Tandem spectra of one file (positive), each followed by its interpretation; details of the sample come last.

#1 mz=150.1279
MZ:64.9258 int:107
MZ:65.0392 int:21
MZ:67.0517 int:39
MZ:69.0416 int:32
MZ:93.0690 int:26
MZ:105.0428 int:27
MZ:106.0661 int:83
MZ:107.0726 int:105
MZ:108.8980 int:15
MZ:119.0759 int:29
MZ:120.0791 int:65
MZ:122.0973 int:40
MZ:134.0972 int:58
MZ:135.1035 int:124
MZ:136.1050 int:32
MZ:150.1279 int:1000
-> The ion is C10H16N+. (p = 1.00). It comes off at 27.1 min.
Fragment ions: 65.0392 = C5H5+; 93.0690 = C7H9+; 106.0661 = C7H8N+; 107.0726 = C7H9N+•; 122.0973 = C8H12N+; 134.0972 = C9H12N+; 135.1035 = C9H13N+•; 150.1279 = precursor

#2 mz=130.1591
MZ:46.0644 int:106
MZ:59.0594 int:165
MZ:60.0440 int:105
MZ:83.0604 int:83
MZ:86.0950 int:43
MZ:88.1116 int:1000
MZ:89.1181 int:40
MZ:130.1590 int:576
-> The ion is C8H20N+. Likely class: Organonitrogen compounds. (p = 0.99). It comes off at 27.1 min.
Fragment ions: 46.0644 = C2H8N+; 88.1116 = C5H14N+; 130.1590 = precursor

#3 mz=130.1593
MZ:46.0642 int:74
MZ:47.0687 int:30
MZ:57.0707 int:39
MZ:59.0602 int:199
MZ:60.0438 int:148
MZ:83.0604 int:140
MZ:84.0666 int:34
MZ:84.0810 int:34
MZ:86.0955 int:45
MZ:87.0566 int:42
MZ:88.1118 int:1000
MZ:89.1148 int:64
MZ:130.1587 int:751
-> The ion is C8H20N+. Likely class: Organonitrogen compounds. (p = 0.99). It comes off at 26.7 min.
Fragment ions: 46.0642 = C2H8N+; 88.1118 = C5H14N+; 130.1587 = precursor

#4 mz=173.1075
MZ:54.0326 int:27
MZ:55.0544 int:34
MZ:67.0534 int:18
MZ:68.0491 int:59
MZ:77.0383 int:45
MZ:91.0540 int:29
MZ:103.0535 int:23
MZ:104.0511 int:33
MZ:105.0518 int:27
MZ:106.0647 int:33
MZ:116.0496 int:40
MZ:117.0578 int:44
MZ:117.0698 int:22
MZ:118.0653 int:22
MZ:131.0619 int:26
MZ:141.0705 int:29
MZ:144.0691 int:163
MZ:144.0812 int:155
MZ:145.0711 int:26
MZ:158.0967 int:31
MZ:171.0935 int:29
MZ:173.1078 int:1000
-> The ion is C11H13N2+. (p = 1.00). It comes off at 26.8 min.
Fragment ions: 55.0544 = C4H7+; 67.0534 = C5H7+; 68.0491 = C4H6N+; 77.0383 = C6H5+; 91.0540 = C7H7+; 103.0535 = C8H7+; 106.0647 = C7H8N+; 116.0496 = C8H6N+; 117.0578 = C8H7N+•; 117.0698 = C9H9+; 118.0653 = C8H8N+; 144.0691 = C9H8N2+•; 144.0812 = C10H10N+; 173.1078 = precursor

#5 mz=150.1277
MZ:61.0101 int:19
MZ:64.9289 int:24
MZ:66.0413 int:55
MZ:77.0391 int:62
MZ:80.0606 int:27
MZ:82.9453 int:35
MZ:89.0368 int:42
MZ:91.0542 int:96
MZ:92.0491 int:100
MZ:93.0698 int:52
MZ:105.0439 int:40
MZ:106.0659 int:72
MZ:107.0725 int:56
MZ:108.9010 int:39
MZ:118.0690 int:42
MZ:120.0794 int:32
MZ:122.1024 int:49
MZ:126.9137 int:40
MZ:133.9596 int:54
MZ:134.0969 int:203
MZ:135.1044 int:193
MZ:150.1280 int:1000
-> The ion is C10H16N+. (p = 0.95). It comes off at 27.1 min.
Fragment ions: 77.0391 = C6H5+; 91.0542 = C7H7+; 92.0491 = C6H6N+; 93.0698 = C7H9+; 106.0659 = C7H8N+; 107.0725 = C7H9N+•; 134.0969 = C9H12N+; 135.1044 = C9H13N+•; 150.1280 = precursor

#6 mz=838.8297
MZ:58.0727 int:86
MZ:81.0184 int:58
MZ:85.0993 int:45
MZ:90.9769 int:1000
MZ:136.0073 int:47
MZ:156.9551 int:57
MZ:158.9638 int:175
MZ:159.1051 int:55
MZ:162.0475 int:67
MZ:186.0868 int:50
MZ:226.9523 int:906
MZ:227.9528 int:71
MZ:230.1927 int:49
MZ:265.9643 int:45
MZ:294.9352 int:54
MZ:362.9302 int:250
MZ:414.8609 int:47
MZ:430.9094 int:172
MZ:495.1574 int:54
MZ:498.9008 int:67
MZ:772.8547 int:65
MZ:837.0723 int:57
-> Unknown. It comes off at 26.9 min.

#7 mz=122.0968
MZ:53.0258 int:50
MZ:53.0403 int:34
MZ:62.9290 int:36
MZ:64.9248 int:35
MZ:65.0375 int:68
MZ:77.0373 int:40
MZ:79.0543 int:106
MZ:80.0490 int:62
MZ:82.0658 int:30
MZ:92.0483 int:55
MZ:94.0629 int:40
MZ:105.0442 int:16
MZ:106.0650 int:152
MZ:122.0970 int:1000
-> C8H12N+; most likely C8H11N as [M+H]+. No structure assigned. (p = 0.96). It comes off at 27.0 min.
Candidates for C8H11N [M+H]+, with the chance of each: 5-Ethyl-2-methylpyridine, CCc1ccc(C)nc1: 0.17; N,N-Dimethylaniline, CN(C)c1ccccc1: 0.10; 2-ethyl-6-methylpyridine, CCc1cccc(C)n1: 0.05; not listed: 0.68
Fragment ions: 79.0543 = C6H7+; 80.0490 = C5H6N+; 82.0658 = C5H8N+; 106.0650 = C7H8N+; 122.0970 = precursor

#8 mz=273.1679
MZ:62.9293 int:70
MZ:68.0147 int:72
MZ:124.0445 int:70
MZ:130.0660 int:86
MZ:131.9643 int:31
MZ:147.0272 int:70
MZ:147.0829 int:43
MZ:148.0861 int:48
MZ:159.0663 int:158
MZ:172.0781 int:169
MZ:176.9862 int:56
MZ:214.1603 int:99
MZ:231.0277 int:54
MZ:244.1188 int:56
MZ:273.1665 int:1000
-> No annotation. It comes off at 27.0 min.

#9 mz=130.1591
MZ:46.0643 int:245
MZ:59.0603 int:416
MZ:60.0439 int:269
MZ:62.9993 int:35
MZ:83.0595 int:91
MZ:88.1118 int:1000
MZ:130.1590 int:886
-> The ion is C8H20N+. Likely class: Organonitrogen compounds. (p = 0.99). It comes off at 26.9 min.
Fragment ions: 46.0643 = C2H8N+; 88.1118 = C5H14N+; 130.1590 = precursor

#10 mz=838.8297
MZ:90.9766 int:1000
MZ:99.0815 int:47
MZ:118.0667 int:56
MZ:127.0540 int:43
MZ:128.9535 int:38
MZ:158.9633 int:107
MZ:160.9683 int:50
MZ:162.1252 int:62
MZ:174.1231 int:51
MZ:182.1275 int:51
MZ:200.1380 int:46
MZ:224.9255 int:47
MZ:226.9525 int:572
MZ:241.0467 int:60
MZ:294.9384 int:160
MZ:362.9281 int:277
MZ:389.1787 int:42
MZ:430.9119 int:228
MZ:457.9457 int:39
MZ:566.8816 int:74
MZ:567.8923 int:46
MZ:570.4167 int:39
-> Unknown. It comes off at 26.9 min.

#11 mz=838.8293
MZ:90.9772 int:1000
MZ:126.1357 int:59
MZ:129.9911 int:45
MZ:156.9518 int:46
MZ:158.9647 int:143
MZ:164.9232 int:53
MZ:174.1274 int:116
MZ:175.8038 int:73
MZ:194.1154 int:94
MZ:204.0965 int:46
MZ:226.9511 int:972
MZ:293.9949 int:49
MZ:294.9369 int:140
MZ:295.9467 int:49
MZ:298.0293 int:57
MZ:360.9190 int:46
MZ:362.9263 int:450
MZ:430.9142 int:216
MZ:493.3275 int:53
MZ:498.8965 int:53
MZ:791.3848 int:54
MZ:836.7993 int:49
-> No annotation. It comes off at 27.2 min.

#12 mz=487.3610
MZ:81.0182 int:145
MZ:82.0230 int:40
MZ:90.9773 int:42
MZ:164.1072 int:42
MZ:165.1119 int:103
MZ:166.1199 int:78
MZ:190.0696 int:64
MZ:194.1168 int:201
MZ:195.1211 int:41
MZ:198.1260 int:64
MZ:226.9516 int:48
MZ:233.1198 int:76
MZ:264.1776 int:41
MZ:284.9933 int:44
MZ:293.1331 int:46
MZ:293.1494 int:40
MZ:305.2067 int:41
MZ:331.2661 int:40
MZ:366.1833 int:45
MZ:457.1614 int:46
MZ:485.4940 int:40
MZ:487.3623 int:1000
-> Not annotated. It comes off at 27.2 min.

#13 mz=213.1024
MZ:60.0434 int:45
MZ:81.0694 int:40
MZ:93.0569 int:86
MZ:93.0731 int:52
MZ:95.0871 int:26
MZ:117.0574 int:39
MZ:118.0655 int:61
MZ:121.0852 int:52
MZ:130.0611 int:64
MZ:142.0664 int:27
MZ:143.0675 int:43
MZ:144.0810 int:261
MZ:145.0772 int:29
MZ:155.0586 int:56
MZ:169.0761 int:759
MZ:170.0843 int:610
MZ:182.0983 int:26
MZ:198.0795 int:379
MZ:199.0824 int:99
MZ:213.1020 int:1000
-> Formula C13H12N2O, ion [M+H]+. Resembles Harmine (COc1ccc2c(c1)[nH]c1c(C)nccc12) but not peak for peak; possibly an isomer. Belongs to Harmala alkaloids. It comes off at 27.2 min.
Fragment ions: 93.0569 = C6H7N+•; 118.0655 = C8H8N+; 144.0810 = C10H10N+; 169.0761 = C11H9N2+; 170.0843 = C11H10N2+•; 198.0795 = C12H10N2O+•; 213.1020 = precursor

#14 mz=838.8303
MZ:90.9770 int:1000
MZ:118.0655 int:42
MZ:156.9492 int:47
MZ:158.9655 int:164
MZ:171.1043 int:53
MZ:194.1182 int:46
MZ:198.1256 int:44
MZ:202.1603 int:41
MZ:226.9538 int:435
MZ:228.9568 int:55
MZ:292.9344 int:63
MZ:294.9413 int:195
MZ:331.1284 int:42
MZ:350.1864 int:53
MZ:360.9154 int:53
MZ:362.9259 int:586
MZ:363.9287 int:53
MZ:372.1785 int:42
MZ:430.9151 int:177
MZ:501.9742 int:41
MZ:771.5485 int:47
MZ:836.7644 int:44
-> Unassigned. It comes off at 27.3 min.

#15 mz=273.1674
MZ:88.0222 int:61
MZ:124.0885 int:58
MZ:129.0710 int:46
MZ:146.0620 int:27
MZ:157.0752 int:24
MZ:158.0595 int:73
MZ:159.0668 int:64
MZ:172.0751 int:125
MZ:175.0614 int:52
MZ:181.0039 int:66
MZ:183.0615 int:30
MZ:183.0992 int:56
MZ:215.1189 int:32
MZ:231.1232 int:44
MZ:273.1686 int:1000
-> No confident match or formula. It comes off at 27.0 min.

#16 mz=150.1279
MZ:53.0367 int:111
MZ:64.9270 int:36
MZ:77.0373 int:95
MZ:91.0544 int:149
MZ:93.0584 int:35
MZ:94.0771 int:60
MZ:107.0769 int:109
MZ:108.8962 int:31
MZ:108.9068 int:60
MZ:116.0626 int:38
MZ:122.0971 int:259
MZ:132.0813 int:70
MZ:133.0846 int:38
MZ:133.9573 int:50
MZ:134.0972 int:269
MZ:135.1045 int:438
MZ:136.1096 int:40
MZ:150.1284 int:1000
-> The ion is C10H16N+. (p = 0.99). It comes off at 26.8 min.
Fragment ions: 91.0544 = C7H7+; 122.0971 = C8H12N+; 134.0972 = C9H12N+; 135.1045 = C9H13N+•; 150.1284 = precursor

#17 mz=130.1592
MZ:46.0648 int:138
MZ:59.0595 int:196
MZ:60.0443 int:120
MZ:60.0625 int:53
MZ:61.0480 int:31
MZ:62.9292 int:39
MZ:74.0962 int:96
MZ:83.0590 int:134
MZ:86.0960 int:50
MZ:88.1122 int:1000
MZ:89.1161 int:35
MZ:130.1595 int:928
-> The ion is C8H20N+. Likely class: Organonitrogen compounds. (p = 0.99). It comes off at 27.1 min.
Fragment ions: 46.0648 = C2H8N+; 74.0962 = C4H12N+; 86.0960 = C5H12N+; 88.1122 = C5H14N+; 130.1595 = precursor

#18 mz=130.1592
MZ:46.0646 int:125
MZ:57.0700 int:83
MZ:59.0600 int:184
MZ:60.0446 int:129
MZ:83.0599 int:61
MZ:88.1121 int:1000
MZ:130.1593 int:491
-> The ion is C8H20N+. Likely class: Organonitrogen compounds. (p = 0.99). It comes off at 26.9 min.
Fragment ions: 46.0646 = C2H8N+; 57.0700 = C4H9+; 88.1121 = C5H14N+; 130.1593 = precursor

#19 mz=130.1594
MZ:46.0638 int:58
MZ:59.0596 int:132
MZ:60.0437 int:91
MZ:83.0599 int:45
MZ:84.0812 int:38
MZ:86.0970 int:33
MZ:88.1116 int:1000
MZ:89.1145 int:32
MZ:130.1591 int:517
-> The ion is C8H20N+. Likely class: Organonitrogen compounds. (p = 0.99). It comes off at 26.9 min.
Fragment ions: 88.1116 = C5H14N+; 130.1591 = precursor

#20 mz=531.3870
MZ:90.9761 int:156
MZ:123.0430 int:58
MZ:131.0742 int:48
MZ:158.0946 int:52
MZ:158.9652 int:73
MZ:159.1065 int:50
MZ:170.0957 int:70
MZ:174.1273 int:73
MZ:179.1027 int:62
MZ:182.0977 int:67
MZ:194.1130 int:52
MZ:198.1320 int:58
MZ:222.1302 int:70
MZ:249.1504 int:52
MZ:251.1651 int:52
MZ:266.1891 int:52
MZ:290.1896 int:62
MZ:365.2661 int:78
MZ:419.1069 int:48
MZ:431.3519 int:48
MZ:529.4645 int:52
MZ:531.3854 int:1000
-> Unknown. It comes off at 26.9 min.

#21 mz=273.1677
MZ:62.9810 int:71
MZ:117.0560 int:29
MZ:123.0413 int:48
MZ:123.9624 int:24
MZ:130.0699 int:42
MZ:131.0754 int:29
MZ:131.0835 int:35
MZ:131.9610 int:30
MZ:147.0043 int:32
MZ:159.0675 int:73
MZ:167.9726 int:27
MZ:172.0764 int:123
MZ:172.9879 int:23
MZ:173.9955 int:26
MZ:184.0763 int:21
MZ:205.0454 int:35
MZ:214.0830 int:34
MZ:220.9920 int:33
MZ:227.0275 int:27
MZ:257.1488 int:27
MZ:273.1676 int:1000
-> No annotation. It comes off at 26.7 min.

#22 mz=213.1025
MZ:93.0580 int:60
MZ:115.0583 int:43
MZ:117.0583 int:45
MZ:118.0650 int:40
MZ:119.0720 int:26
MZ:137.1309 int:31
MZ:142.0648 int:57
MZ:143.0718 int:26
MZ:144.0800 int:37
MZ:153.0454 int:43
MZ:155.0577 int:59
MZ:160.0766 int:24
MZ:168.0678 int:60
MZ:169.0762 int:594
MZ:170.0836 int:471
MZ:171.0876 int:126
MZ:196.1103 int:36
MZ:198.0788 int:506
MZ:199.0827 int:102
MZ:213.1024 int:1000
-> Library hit: Harmine; C13H12N2O; [M+H]+; COc1ccc2c(c1)[nH]c1c(C)nccc12. Belongs to Harmala alkaloids. It comes off at 27.0 min.
Fragment ions: 93.0580 = C6H7N+•; 118.0650 = C8H8N+; 142.0648 = C10H8N+; 144.0800 = C10H10N+; 169.0762 = C11H9N2+; 170.0836 = C11H10N2+•; 198.0788 = C12H10N2O+•; 213.1024 = precursor

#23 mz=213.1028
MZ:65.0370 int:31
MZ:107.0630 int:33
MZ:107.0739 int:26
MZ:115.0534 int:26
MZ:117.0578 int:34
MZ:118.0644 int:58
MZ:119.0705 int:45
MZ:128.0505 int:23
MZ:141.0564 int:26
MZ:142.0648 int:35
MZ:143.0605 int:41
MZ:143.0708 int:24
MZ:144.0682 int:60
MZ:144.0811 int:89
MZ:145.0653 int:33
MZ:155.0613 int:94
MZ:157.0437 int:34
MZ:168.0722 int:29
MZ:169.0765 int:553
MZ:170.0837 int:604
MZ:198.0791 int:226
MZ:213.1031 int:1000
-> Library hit: Harmine; C13H12N2O; [M+H]+; O(C)c1ccc2c(c1)[nH]c1c(C)nccc12. Stereochemistry is not determined. Belongs to Alkaloids and derivatives > Harmala alkaloids. It comes off at 27.2 min.
Fragment ions: 115.0534 = C9H7+; 118.0644 = C8H8N+; 128.0505 = C9H6N+; 142.0648 = C10H8N+; 144.0811 = C10H10N+; 155.0613 = C10H7N2+; 169.0765 = C11H9N2+; 170.0837 = C11H10N2+•; 198.0791 = C12H10N2O+•; 213.1031 = precursor

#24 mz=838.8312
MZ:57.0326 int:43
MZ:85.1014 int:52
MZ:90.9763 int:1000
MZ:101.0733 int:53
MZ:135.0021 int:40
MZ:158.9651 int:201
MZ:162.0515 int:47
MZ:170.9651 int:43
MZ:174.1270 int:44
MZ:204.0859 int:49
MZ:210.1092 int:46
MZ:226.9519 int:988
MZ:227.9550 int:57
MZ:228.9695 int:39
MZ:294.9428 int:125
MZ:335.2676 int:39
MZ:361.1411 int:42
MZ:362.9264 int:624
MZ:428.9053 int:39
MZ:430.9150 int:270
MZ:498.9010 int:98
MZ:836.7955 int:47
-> Not annotated. It comes off at 26.7 min.

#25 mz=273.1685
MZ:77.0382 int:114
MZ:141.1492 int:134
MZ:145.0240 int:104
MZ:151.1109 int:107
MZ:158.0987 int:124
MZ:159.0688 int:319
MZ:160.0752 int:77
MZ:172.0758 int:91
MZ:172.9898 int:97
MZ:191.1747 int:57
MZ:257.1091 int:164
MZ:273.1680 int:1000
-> Unassigned. It comes off at 27.2 min.

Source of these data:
Source: Pseudomonas aeruginosa
MS platform: timsTOF Pro
Strain: isolate ESP058
Time: grown to OD600 about 2
Medium: LB medium
Extract: methanol
Material: bacterial cell pellet
Method: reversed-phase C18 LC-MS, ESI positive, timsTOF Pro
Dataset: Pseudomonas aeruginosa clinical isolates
Tags: Pseudomonas aeruginosa
Repository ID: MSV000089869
